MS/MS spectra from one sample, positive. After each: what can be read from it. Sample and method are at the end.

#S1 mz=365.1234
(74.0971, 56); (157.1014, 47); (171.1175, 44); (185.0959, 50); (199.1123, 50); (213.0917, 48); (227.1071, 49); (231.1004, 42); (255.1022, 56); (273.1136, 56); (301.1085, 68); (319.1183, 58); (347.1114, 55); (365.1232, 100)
Ion formula C18H21O8+; adduct and structure open. (p = 1.00). RT = 209 s.
Peak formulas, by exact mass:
- 157.1014 = C12H13+
- 171.1175 = C13H15+ loss of C5H6O8
- 185.0959 = C13H13O+ loss of C5H8O7
- 199.1123 = C14H15O+ loss of C4H6O7
- 213.0917 = C14H13O2+ loss of C4H8O6
- 227.1071 = C15H15O2+ loss of C3H6O6
- 255.1022 = C16H15O3+ loss of C2H6O5
- 273.1136 = C16H17O4+ loss of C2H4O4
- 301.1085 = C17H17O5+ loss of CH2O2 + H2O
- 319.1183 = C17H19O6+ loss of CH2O2
- 365.1232 = C18H21O8+ precursor

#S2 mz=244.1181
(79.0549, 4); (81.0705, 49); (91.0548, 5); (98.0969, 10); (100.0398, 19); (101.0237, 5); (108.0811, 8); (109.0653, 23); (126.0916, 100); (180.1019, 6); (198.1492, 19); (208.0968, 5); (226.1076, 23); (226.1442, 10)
Ion formula C11H18NO5+; adduct and structure open. (p = 1.00). RT = 186 s.
Peak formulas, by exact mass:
- 79.0549 = C6H7+ loss of C5H11NO5
- 81.0705 = C6H9+ loss of C5H9NO5
- 91.0548 = C7H7+ loss of C4H11NO5
- 98.0969 = C6H12N+ loss of C5H6O5
- 100.0398 = C4H6NO2+ loss of C7H12O3
- 101.0237 = C4H5O3+ loss of C7H13NO2
- 108.0811 = C7H10N+ loss of C4H8O5
- 109.0653 = C7H9O+ loss of C4H9NO4
- 126.0916 = C7H12NO+ loss of C4H6O4
- 180.1019 = C10H14NO2+ loss of CH2O2 + H2O
- 208.0968 = C11H14NO3+ loss of 2 H2O
- 226.1076 = C11H16NO4+ loss of H2O

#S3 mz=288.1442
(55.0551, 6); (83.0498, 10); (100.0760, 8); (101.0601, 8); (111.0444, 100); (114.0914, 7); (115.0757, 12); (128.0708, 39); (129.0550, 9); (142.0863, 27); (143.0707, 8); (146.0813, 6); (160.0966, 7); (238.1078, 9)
Ion C13H22NO6+, likely [M+H]+ of C13H21NO6; structure open. (p = 0.92). RT = 188 s.
Peak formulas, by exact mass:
- 55.0551 = C4H7+
- 83.0498 = C5H7O+
- 100.0760 = C5H10NO+ loss of C8H12O5
- 101.0601 = C5H9O2+ loss of C8H13NO4
- 111.0444 = C6H7O2+ loss of C7H15NO4
- 114.0914 = C6H12NO+ loss of C7H10O5
- 115.0757 = C6H11O2+ loss of C7H11NO4
- 128.0708 = C6H10NO2+ loss of C7H12O4
- 129.0550 = C6H9O3+ loss of C7H13NO3
- 142.0863 = C7H12NO2+ loss of C6H10O4
- 143.0707 = C7H11O3+ loss of C6H11NO3
- 146.0813 = C6H12NO3+ loss of C7H10O3
- 160.0966 = C7H14NO3+ loss of C6H8O3
- 238.1078 = C12H16NO4+ loss of CH6O2

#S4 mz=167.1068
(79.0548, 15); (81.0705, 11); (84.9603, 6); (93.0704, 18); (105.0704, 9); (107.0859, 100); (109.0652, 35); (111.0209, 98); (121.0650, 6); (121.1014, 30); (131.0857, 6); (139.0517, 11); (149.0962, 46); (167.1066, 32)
Ion formula C10H15O2+; adduct and structure open. (p = 1.00). RT = 226 s.
Peak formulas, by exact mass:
- 79.0548 = C6H7+ loss of C4H8O2
- 81.0705 = C6H9+ loss of C4H6O2
- 93.0704 = C7H9+ loss of C3H6O2
- 105.0704 = C8H9+ loss of C2H6O2
- 107.0859 = C8H11+ loss of C2H4O2
- 109.0652 = C7H9O+ loss of C3H6O
- 121.0650 = C8H9O+ loss of C2H6O
- 121.1014 = C9H13+ loss of CH2O2
- 131.0857 = C10H11+ loss of 2 H2O
- 149.0962 = C10H13O+ loss of H2O
- 167.1066 = C10H15O2+ precursor

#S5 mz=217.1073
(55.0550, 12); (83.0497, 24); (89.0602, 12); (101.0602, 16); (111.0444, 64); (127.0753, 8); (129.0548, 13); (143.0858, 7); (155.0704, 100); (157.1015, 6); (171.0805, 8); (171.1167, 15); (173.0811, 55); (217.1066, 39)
Ion C10H17O5+, likely [M+H]+ of C10H16O5; structure open. (p = 0.86). RT = 228 s.
Peak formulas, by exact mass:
- 55.0550 = C4H7+ loss of C6H10O5
- 83.0497 = C5H7O+ loss of C5H10O4
- 89.0602 = C4H9O2+ loss of C6H8O3
- 101.0602 = C5H9O2+ loss of C5H8O3
- 111.0444 = C6H7O2+ loss of C4H10O3
- 127.0753 = C7H11O2+ loss of C3H6O3
- 129.0548 = C6H9O3+ loss of C4H8O2
- 155.0704 = C8H11O3+ loss of C2H6O2
- 173.0811 = C8H13O4+ loss of C2H4O
- 217.1066 = C10H17O5+ precursor
Ranked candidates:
- Lactone G (AA-DEG), O=C1CCCCC(=O)OCCOCCO1 as [M+H]+ 0.30
- bis(2-hydroxyethyl) hexanedioate, O=C(CCCCC(=O)OCCO)OCCO as [M+H-H2O]+ 0.14
- none of these 0.56

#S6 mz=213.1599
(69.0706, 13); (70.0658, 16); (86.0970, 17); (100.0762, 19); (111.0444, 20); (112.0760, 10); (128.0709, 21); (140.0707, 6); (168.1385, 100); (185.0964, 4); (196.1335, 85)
Ion formula C11H21N2O2+; adduct and structure open. (p = 1.00). RT = 195 s.
Peak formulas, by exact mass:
- 69.0706 = C5H9+ loss of C6H12N2O2
- 70.0658 = C4H8N+ loss of C7H13NO2
- 86.0970 = C5H12N+ loss of C6H9NO2
- 100.0762 = C5H10NO+ loss of C6H11NO
- 111.0444 = C6H7O2+ loss of C5H14N2
- 112.0760 = C6H10NO+ loss of C5H11NO
- 128.0709 = C6H10NO2+ loss of C5H11N
- 140.0707 = C7H10NO2+ loss of C4H11N
- 168.1385 = C10H18NO+ loss of CH3NO
- 196.1335 = C11H18NO2+ loss of NH3

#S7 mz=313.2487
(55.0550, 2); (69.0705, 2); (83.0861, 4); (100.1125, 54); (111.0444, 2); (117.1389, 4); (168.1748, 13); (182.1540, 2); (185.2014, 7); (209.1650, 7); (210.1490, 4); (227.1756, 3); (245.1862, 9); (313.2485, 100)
Ion C17H33N2O3+, likely [M+H]+ of C17H32N2O3; structure open. (p = 0.88). RT = 157 s.
Peak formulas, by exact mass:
- 55.0550 = C4H7+
- 83.0861 = C6H11+
- 100.1125 = C6H14N+
- 117.1389 = C6H17N2+ loss of C11H16O3
- 168.1748 = C11H22N+ loss of C6H11NO3
- 185.2014 = C11H25N2+ loss of C6H8O3
- 209.1650 = C12H21N2O+ loss of C5H12O2
- 210.1490 = C12H20NO2+ loss of C5H13NO
- 227.1756 = C12H23N2O2+ loss of C5H10O
- 245.1862 = C12H25N2O3+ loss of C5H8
- 313.2485 = C17H33N2O3+ precursor
Ranked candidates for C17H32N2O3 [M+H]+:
- O=C(O)CCCCC(=O)NCCCCCCNC1CCCC1 (in silico) 0.17
- none of these 0.83

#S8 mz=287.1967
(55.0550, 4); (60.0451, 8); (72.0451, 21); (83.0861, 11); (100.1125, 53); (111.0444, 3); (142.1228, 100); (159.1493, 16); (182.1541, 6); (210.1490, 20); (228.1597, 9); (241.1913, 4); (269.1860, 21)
Ion formula C14H27N2O4+; adduct and structure open. (p = 1.00). RT = 193 s.
Peak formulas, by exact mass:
- 55.0550 = C4H7+
- 60.0451 = C2H6NO+
- 72.0451 = C3H6NO+
- 83.0861 = C6H11+
- 100.1125 = C6H14N+ loss of C8H13NO4
- 142.1228 = C8H16NO+ loss of C6H11NO3
- 159.1493 = C8H19N2O+ loss of C6H8O3
- 182.1541 = C11H20NO+ loss of C3H7NO3
- 210.1490 = C12H20NO2+ loss of C2H7NO2
- 228.1597 = C12H22NO3+ loss of C2H5NO
- 269.1860 = C14H25N2O3+ loss of H2O

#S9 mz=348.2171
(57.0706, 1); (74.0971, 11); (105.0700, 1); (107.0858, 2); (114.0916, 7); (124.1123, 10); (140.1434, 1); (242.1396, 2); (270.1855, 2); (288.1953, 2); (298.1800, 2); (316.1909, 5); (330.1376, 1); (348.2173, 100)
Ion formula C20H30NO4+; adduct and structure open. (p = 1.00). RT = 176 s.
Peak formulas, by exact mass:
- 57.0706 = C4H9+
- 74.0971 = C4H12N+
- 105.0700 = C8H9+
- 107.0858 = C8H11+
- 114.0916 = C6H12NO+
- 124.1123 = C8H14N+
- 140.1434 = C9H18N+
- 242.1396 = C12H20NO4+ loss of C8H10
- 270.1855 = C18H24NO+ loss of C2H6O3
- 348.2173 = C20H30NO4+ precursor

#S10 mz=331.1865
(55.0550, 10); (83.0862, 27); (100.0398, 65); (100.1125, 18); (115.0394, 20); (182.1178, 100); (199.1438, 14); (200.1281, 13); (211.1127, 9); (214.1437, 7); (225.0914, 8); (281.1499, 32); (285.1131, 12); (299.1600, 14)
Ion C15H27N2O6+, likely [M+H]+ of C15H26N2O6; structure open. (p = 0.96). RT = 202 s.
Peak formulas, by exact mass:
- 55.0550 = C4H7+
- 83.0862 = C6H11+
- 100.0398 = C4H6NO2+
- 100.1125 = C6H14N+
- 115.0394 = C5H7O3+
- 182.1178 = C10H16NO2+ loss of C5H11NO4
- 200.1281 = C10H18NO3+ loss of C5H9NO3
- 214.1437 = C11H20NO3+ loss of C4H7NO3
- 281.1499 = C14H21N2O4+ loss of CH6O2

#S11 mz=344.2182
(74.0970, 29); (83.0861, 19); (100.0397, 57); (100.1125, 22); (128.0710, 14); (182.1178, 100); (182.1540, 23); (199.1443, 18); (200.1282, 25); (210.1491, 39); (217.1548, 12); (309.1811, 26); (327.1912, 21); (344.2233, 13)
Ion C16H30N3O5+, likely [M+H]+ of C16H29N3O5; structure open. (p = 0.94). RT = 163 s.
Peak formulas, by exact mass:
- 74.0970 = C4H12N+
- 83.0861 = C6H11+
- 100.0397 = C4H6NO2+
- 100.1125 = C6H14N+
- 128.0710 = C6H10NO2+
- 182.1178 = C10H16NO2+ loss of C6H14N2O3
- 182.1540 = C11H20NO+ loss of C5H10N2O4
- 199.1443 = C10H19N2O2+ loss of C6H11NO3
- 200.1282 = C10H18NO3+ loss of C6H12N2O2
- 210.1491 = C12H20NO2+ loss of C4H10N2O3
- 217.1548 = C10H21N2O3+ loss of C6H9NO2
- 309.1811 = C16H25N2O4+ loss of H2O + NH3
- 344.2233 = C16H30N3O5+ precursor

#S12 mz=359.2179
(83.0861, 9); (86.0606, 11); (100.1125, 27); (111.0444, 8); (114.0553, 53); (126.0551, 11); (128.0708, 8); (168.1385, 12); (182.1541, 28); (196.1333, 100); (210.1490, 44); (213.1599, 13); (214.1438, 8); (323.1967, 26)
Ion C17H31N2O6+, likely [M+H]+ of C17H30N2O6; structure open. (p = 0.99). RT = 212 s.
Peak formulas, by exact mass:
- 83.0861 = C6H11+
- 86.0606 = C4H8NO+
- 100.1125 = C6H14N+
- 111.0444 = C6H7O2+
- 114.0553 = C5H8NO2+
- 126.0551 = C6H8NO2+
- 128.0708 = C6H10NO2+
- 168.1385 = C10H18NO+ loss of C7H13NO5
- 182.1541 = C11H20NO+ loss of C6H11NO5
- 196.1333 = C11H18NO2+ loss of C6H13NO4
- 210.1490 = C12H20NO2+ loss of C5H11NO4
- 213.1599 = C11H21N2O2+ loss of C6H10O4
- 214.1438 = C11H20NO3+ loss of C6H11NO3
Ranked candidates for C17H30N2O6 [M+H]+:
- O=C(O)CCCCC(=O)NCCCCCCNC(=O)CCCC(=O)O (in silico) 0.13
- none of these 0.87

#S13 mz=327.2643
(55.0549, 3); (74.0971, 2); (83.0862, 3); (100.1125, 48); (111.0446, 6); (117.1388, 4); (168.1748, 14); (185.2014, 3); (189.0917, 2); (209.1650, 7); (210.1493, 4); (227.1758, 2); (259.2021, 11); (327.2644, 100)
Ion C18H35N2O3+, likely [M+H]+ of C18H34N2O3; structure open. (p = 0.97). RT = 203 s.
Peak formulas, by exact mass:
- 55.0549 = C4H7+
- 74.0971 = C4H12N+
- 83.0862 = C6H11+
- 100.1125 = C6H14N+
- 111.0446 = C6H7O2+
- 117.1388 = C6H17N2+
- 168.1748 = C11H22N+ loss of C7H13NO3
- 185.2014 = C11H25N2+ loss of C7H10O3
- 209.1650 = C12H21N2O+ loss of C6H14O2
- 210.1493 = C12H20NO2+ loss of C6H15NO
- 227.1758 = C12H23N2O2+ loss of C6H12O
- 259.2021 = C13H27N2O3+ loss of C5H8
- 327.2644 = C18H35N2O3+ precursor

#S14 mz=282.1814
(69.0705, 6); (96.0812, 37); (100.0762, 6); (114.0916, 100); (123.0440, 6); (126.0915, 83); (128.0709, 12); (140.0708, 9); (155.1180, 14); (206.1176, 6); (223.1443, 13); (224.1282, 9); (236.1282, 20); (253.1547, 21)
Tentative composition C14H24N3O3+. (p = 0.80). RT = 160 s.
Peak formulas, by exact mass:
- 69.0705 = C5H9+
- 96.0812 = C6H10N+ loss of C8H14N2O3
- 100.0762 = C5H10NO+ loss of C9H14N2O2
- 114.0916 = C6H12NO+ loss of C8H12N2O2
- 123.0440 = C7H7O2+ loss of C7H17N3O
- 126.0915 = C7H12NO+ loss of C7H12N2O2
- 128.0709 = C6H10NO2+ loss of C8H14N2O
- 140.0708 = C7H10NO2+ loss of C7H14N2O
- 155.1180 = C8H15N2O+ loss of C6H9NO2
- 206.1176 = C12H16NO2+ loss of C2H8N2O
- 223.1443 = C12H19N2O2+ loss of C2H5NO
- 224.1282 = C12H18NO3+ loss of C2H6N2
- 236.1282 = C13H18NO3+ loss of CH6N2
- 253.1547 = C13H21N2O3+ loss of CH3N

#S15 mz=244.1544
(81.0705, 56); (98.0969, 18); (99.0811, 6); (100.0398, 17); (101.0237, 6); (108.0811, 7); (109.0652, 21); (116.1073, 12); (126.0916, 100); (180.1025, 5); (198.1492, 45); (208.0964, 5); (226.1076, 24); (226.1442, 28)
Ion formula C12H22NO4+; adduct and structure open. (p = 0.99). RT = 185 s.
Peak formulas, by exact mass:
- 81.0705 = C6H9+ loss of C6H13NO4
- 98.0969 = C6H12N+ loss of C6H10O4
- 99.0811 = C6H11O+ loss of C6H11NO3
- 100.0398 = C4H6NO2+ loss of C8H16O2
- 101.0237 = C4H5O3+ loss of C8H17NO
- 108.0811 = C7H10N+ loss of C5H12O4
- 109.0652 = C7H9O+ loss of C5H13NO3
- 116.1073 = C6H14NO+ loss of C6H8O3
- 126.0916 = C7H12NO+ loss of C5H10O3
- 180.1025 = C10H14NO2+ loss of C2H8O2
- 198.1492 = C11H20NO2+ loss of CH2O2
- 226.1442 = C12H20NO3+ loss of H2O

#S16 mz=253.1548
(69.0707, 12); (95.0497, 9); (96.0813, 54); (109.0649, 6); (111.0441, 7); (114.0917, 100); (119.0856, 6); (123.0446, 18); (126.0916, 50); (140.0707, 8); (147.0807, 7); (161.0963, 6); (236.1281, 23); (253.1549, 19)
Ion formula C13H21N2O3+; adduct and structure open. (p = 0.99). RT = 161 s.
Peak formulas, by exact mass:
- 69.0707 = C5H9+ loss of C8H12N2O3
- 95.0497 = C6H7O+ loss of C7H14N2O2
- 96.0813 = C6H10N+ loss of C7H11NO3
- 109.0649 = C7H9O+ loss of C6H12N2O2
- 111.0441 = C6H7O2+ loss of C7H14N2O
- 114.0917 = C6H12NO+ loss of C7H9NO2
- 119.0856 = C9H11+ loss of C4H10N2O3
- 123.0446 = C7H7O2+ loss of C6H14N2O
- 126.0916 = C7H12NO+ loss of C6H9NO2
- 140.0707 = C7H10NO2+ loss of C6H11NO
- 147.0807 = C10H11O+ loss of C3H10N2O2
- 161.0963 = C11H13O+ loss of C2H8N2O2
- 236.1281 = C13H18NO3+ loss of NH3
- 253.1549 = C13H21N2O3+ precursor

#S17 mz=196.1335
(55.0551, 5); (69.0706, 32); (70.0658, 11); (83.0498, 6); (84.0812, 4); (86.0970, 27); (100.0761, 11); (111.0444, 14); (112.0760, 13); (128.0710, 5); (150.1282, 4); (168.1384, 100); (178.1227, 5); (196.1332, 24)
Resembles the [M+H]+ spectrum of N-Vinylcaprolactam (C=CN1CCCCCC1=O, m/z 140.1070); the precursor differs by +C3H4O. (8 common, 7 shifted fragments) Ion C11H18NO2+, neutral C11H17NO2. The formula is firmer than the structure. RT = 195 s.
Peak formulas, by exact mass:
- 55.0551 = C4H7+ loss of C7H11NO2
- 69.0706 = C5H9+ loss of C6H9NO2
- 70.0658 = C4H8N+ loss of C7H10O2
- 84.0812 = C5H10N+ loss of C6H8O2
- 100.0761 = C5H10NO+ loss of C6H8O
- 111.0444 = C6H7O2+ loss of C5H11N
- 112.0760 = C6H10NO+ loss of C5H8O
- 128.0710 = C6H10NO2+ loss of C5H8
- 168.1384 = C10H18NO+ loss of CO
- 178.1227 = C11H16NO+ loss of H2O
- 196.1332 = C11H18NO2+ precursor

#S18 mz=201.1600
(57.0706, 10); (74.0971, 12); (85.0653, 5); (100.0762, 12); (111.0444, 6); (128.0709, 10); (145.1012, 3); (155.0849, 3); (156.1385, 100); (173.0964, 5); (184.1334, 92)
Ion C10H21N2O2+, likely [M+H]+ of C10H20N2O2; structure open. Likely class: Fatty Acyls. (p = 0.99). RT = 173 s.
Peak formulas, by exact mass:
- 57.0706 = C4H9+ loss of C6H12N2O2
- 74.0971 = C4H12N+ loss of C6H9NO2
- 85.0653 = C5H9O+ loss of C5H12N2O
- 100.0762 = C5H10NO+ loss of C5H11NO
- 128.0709 = C6H10NO2+ loss of C4H11N
- 156.1385 = C9H18NO+ loss of CH3NO
- 184.1334 = C10H18NO2+ loss of NH3
Ranked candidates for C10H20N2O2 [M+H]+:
- N'-butylhexanediamide, CCCCNC(=O)CCCCC(N)=O 0.27
- none of these 0.73

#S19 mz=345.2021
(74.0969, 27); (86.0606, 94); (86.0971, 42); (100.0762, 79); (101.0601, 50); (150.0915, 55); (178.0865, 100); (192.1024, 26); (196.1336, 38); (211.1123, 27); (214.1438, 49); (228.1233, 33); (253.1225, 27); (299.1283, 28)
Ion C16H29N2O6+, likely [M+H]+ of C16H28N2O6; structure open. Likely class: Carboxylic acids and derivatives. (p = 0.96). RT = 225 s.
Peak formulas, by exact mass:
- 74.0969 = C4H12N+
- 86.0606 = C4H8NO+
- 86.0971 = C5H12N+
- 100.0762 = C5H10NO+
- 101.0601 = C5H9O2+
- 150.0915 = C9H12NO+ loss of C7H17NO5
- 178.0865 = C10H12NO2+ loss of C6H17NO4
- 196.1336 = C11H18NO2+ loss of C5H11NO4
- 211.1123 = C15H15O+ loss of CH14N2O5
- 214.1438 = C11H20NO3+ loss of C5H9NO3
- 228.1233 = C11H18NO4+ loss of C5H11NO2

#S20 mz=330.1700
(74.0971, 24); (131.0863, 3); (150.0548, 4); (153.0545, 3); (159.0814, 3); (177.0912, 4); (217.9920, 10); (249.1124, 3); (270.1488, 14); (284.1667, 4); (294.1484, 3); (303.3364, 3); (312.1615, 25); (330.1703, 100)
Ion formula C19H24NO4+; adduct and structure open. (p = 1.00). RT = 187 s.
Peak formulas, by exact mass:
- 74.0971 = C4H12N+
- 131.0863 = C10H11+ loss of C9H13NO4
- 150.0548 = C8H8NO2+ loss of C11H16O2
- 153.0545 = C8H9O3+ loss of C11H15NO
- 159.0814 = C11H11O+ loss of C8H13NO3
- 177.0912 = C11H13O2+ loss of C8H11NO2
- 249.1124 = C14H17O4+ loss of C5H7N
- 312.1615 = C19H22NO3+ loss of H2O
- 330.1703 = C19H24NO4+ precursor

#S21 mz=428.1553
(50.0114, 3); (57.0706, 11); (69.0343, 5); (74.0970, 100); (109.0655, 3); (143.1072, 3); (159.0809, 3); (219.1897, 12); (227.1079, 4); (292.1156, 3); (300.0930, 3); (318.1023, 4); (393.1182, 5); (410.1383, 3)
Ion formula C19H26NO10+; adduct and structure open. This ion alone may not settle the call. (p = 0.90). RT = 181 s.
Peak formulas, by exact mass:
- 57.0706 = C4H9+
- 69.0343 = C4H5O+
- 227.1079 = C15H15O2+

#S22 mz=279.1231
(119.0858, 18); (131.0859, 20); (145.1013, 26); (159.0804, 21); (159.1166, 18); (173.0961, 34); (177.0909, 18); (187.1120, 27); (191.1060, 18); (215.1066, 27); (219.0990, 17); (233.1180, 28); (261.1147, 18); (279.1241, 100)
Ion formula C15H19O5+; adduct and structure open. (p = 1.00). RT = 223 s.
Peak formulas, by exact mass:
- 119.0858 = C9H11+ loss of C6H8O5
- 131.0859 = C10H11+ loss of C5H8O5
- 145.1013 = C11H13+ loss of C4H6O5
- 159.0804 = C11H11O+ loss of C4H8O4
- 159.1166 = C12H15+ loss of C3H4O5
- 173.0961 = C12H13O+ loss of C3H6O4
- 177.0909 = C11H13O2+ loss of C4H6O3
- 187.1120 = C13H15O+ loss of C2H4O4
- 215.1066 = C14H15O2+ loss of CH2O2 + H2O
- 233.1180 = C14H17O3+ loss of CH2O2
- 279.1241 = C15H19O5+ precursor

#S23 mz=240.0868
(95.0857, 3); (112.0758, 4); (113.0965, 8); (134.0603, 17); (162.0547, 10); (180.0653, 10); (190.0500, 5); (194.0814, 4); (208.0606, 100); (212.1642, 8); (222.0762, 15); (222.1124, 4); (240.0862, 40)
Ion C11H14NO5+, likely [M+H]+ of C11H13NO5; structure open. (p = 0.95). RT = 172 s.
Peak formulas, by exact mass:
- 134.0603 = C8H8NO+ loss of C3H6O4
- 162.0547 = C9H8NO2+ loss of C2H6O3
- 180.0653 = C9H10NO3+ loss of C2H4O2
- 190.0500 = C10H8NO3+ loss of CH6O2
- 208.0606 = C10H10NO4+ loss of CH4O
- 222.0762 = C11H12NO4+ loss of H2O
- 240.0862 = C11H14NO5+ precursor

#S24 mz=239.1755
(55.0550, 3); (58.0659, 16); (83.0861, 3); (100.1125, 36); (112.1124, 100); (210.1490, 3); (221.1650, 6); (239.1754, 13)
Ion formula C13H23N2O2+; adduct and structure open. (p = 0.99). RT = 214 s.
Peak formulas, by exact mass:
- 58.0659 = C3H8N+ loss of C10H15NO2
- 100.1125 = C6H14N+ loss of C7H9NO2
- 112.1124 = C7H14N+ loss of C6H9NO2
- 221.1650 = C13H21N2O+ loss of H2O
- 239.1754 = C13H23N2O2+ precursor

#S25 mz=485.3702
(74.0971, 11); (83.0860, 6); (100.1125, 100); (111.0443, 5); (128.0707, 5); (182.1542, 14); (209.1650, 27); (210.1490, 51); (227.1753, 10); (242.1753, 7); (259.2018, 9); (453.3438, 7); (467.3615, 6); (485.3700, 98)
Ion C25H49N4O5+, likely [M+H]+ of C25H48N4O5; structure open. (p = 1.00). RT = 211 s.
Peak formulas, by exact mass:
- 74.0971 = C4H12N+
- 83.0860 = C6H11+
- 100.1125 = C6H14N+
- 111.0443 = C6H7O2+
- 128.0707 = C6H10NO2+
- 182.1542 = C11H20NO+
- 209.1650 = C12H21N2O+
- 210.1490 = C12H20NO2+
- 227.1753 = C12H23N2O2+
- 242.1753 = C13H24NO3+
- 259.2018 = C13H27N2O3+
- 453.3438 = C24H45N4O4+ loss of CH4O
- 467.3615 = C25H47N4O4+ loss of H2O
- 485.3700 = C25H49N4O5+ precursor

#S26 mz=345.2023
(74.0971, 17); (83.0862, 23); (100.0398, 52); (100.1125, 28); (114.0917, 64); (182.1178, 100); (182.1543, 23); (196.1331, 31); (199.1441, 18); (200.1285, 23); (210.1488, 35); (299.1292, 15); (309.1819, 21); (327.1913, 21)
Ion C16H29N2O6+, likely [M+H]+ of C16H28N2O6; structure open. (p = 0.94). RT = 199 s.
Peak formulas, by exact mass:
- 74.0971 = C4H12N+
- 83.0862 = C6H11+
- 100.0398 = C4H6NO2+
- 100.1125 = C6H14N+
- 114.0917 = C6H12NO+
- 182.1178 = C10H16NO2+ loss of C6H13NO4
- 182.1543 = C11H20NO+ loss of C5H9NO5
- 196.1331 = C11H18NO2+ loss of C5H11NO4
- 199.1441 = C10H19N2O2+ loss of C6H10O4
- 200.1285 = C10H18NO3+ loss of C6H11NO3
- 210.1488 = C12H20NO2+ loss of C4H9NO4
- 309.1819 = C16H25N2O4+ loss of 2 H2O

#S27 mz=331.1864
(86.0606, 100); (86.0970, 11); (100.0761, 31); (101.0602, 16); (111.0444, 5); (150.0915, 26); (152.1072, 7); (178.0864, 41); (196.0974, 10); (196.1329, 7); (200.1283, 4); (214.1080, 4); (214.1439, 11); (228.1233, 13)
Ion C15H27N2O6+, likely [M+H]+ of C15H26N2O6; structure open. (p = 0.97). RT = 171 s.
Peak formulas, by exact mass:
- 86.0606 = C4H8NO+
- 86.0970 = C5H12N+
- 100.0761 = C5H10NO+
- 101.0602 = C5H9O2+
- 111.0444 = C6H7O2+
- 150.0915 = C9H12NO+ loss of C6H15NO5
- 152.1072 = C9H14NO+ loss of C6H13NO5
- 178.0864 = C10H12NO2+ loss of C5H15NO4
- 196.0974 = C10H14NO3+ loss of C5H13NO3
- 200.1283 = C10H18NO3+ loss of C5H9NO3
- 214.1439 = C11H20NO3+ loss of C4H7NO3
- 228.1233 = C11H18NO4+ loss of C4H9NO2
Ranked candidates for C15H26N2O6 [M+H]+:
- O=C(O)CCCNC(=O)CCCCCC(=O)NCCCC(=O)O 0.10
- none of these 0.90

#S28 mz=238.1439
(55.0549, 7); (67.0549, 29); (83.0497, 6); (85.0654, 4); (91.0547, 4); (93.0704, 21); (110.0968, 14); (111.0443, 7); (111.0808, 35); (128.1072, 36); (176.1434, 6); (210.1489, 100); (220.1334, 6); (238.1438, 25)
Ion formula C13H20NO3+; adduct and structure open. (p = 0.99). RT = 189 s.
Peak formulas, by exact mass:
- 55.0549 = C4H7+ loss of C9H13NO3
- 67.0549 = C5H7+ loss of C8H13NO3
- 83.0497 = C5H7O+ loss of C8H13NO2
- 91.0547 = C7H7+ loss of C6H13NO3
- 93.0704 = C7H9+ loss of C6H11NO3
- 110.0968 = C7H12N+ loss of C6H8O3
- 111.0443 = C6H7O2+ loss of C7H13NO
- 111.0808 = C7H11O+ loss of C6H9NO2
- 128.1072 = C7H14NO+ loss of C6H6O2
- 176.1434 = C12H18N+ loss of CH2O3
- 210.1489 = C12H20NO2+ loss of CO
- 220.1334 = C13H18NO2+ loss of H2O
- 238.1438 = C13H20NO3+ precursor

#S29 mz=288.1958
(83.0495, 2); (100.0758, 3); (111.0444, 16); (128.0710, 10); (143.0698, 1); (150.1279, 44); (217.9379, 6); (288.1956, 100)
Ion formula C18H26NO2+; adduct and structure open. (p = 0.99). RT = 182 s.
Peak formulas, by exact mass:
- 83.0495 = C5H7O+
- 100.0758 = C5H10NO+ loss of C13H16O
- 111.0444 = C6H7O2+ loss of C12H19N
- 128.0710 = C6H10NO2+ loss of C12H16
- 150.1279 = C10H16N+ loss of C8H10O2
- 288.1956 = C18H26NO2+ precursor

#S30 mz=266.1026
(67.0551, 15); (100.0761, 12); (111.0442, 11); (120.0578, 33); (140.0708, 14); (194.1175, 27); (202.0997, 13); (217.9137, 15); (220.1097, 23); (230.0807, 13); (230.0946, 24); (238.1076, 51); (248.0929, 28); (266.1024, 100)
Ion formula C13H16NO5+; adduct and structure open. (p = 0.94). RT = 166 s.
Peak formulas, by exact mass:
- 67.0551 = C5H7+ loss of C8H9NO5
- 100.0761 = C5H10NO+ loss of C8H6O4
- 111.0442 = C6H7O2+ loss of C7H9NO3
- 120.0578 = C8H8O+•
- 140.0708 = C7H10NO2+ loss of C6H6O3
- 194.1175 = C11H16NO2+ loss of C2O3
- 238.1076 = C12H16NO4+ loss of CO
- 248.0929 = C13H14NO4+ loss of H2O
- 266.1024 = C13H16NO5+ precursor

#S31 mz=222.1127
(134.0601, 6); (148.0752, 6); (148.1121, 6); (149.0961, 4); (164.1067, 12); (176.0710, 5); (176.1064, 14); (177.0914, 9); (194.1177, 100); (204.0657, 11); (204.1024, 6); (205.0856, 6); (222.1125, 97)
Ion formula C12H16NO3+; adduct and structure open. (p = 1.00). RT = 200 s.
Peak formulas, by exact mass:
- 134.0601 = C8H8NO+ loss of C4H8O2
- 148.0752 = C9H10NO+ loss of C3H6O2
- 148.1121 = C10H14N+ loss of C2H2O3
- 149.0961 = C10H13O+ loss of C2H3NO2
- 164.1067 = C10H14NO+ loss of C2H2O2
- 176.0710 = C10H10NO2+ loss of C2H6O
- 177.0914 = C11H13O2+ loss of CH3NO
- 194.1177 = C11H16NO2+ loss of CO
- 204.1024 = C12H14NO2+ loss of H2O
- 222.1125 = C12H16NO3+ precursor

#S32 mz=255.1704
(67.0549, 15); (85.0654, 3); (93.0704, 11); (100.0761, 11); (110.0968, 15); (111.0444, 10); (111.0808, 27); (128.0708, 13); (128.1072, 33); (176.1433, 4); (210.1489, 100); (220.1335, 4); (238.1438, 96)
Ion formula C13H23N2O3+; adduct and structure open. (p = 0.99). RT = 189 s.
Peak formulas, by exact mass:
- 67.0549 = C5H7+ loss of C8H16N2O3
- 93.0704 = C7H9+ loss of C6H14N2O3
- 100.0761 = C5H10NO+ loss of C8H13NO2
- 110.0968 = C7H12N+ loss of C6H11NO3
- 111.0444 = C6H7O2+ loss of C7H16N2O
- 111.0808 = C7H11O+ loss of C6H12N2O2
- 128.0708 = C6H10NO2+ loss of C7H13NO
- 128.1072 = C7H14NO+ loss of C6H9NO2
- 210.1489 = C12H20NO2+ loss of CH3NO
- 220.1335 = C13H18NO2+ loss of H2O + NH3
- 238.1438 = C13H20NO3+ loss of NH3

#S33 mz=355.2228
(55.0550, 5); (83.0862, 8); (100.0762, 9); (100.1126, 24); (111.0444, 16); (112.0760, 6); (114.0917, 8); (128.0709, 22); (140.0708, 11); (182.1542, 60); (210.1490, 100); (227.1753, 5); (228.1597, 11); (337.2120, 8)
Ion formula C18H31N2O5+; adduct and structure open. (p = 0.99). RT = 231 s.
Peak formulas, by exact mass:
- 55.0550 = C4H7+
- 83.0862 = C6H11+
- 100.0762 = C5H10NO+
- 100.1126 = C6H14N+
- 111.0444 = C6H7O2+
- 112.0760 = C6H10NO+
- 114.0917 = C6H12NO+
- 128.0709 = C6H10NO2+
- 140.0708 = C7H10NO2+
- 182.1542 = C11H20NO+ loss of C7H11NO4
- 210.1490 = C12H20NO2+ loss of C6H11NO3
- 227.1753 = C12H23N2O2+ loss of C6H8O3
- 228.1597 = C12H22NO3+ loss of C6H9NO2

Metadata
Source given for the study: environmental samples
Mass spectrometer: Q Exactive HF
Preparation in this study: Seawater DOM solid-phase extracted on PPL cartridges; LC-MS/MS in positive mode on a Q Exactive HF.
Sample: extract: PPL solid-phase extraction; method: LC-MS/MS positive mode, Q Exactive HF; material: seawater dissolved organic matter; setting: incubation experiment E3
Project: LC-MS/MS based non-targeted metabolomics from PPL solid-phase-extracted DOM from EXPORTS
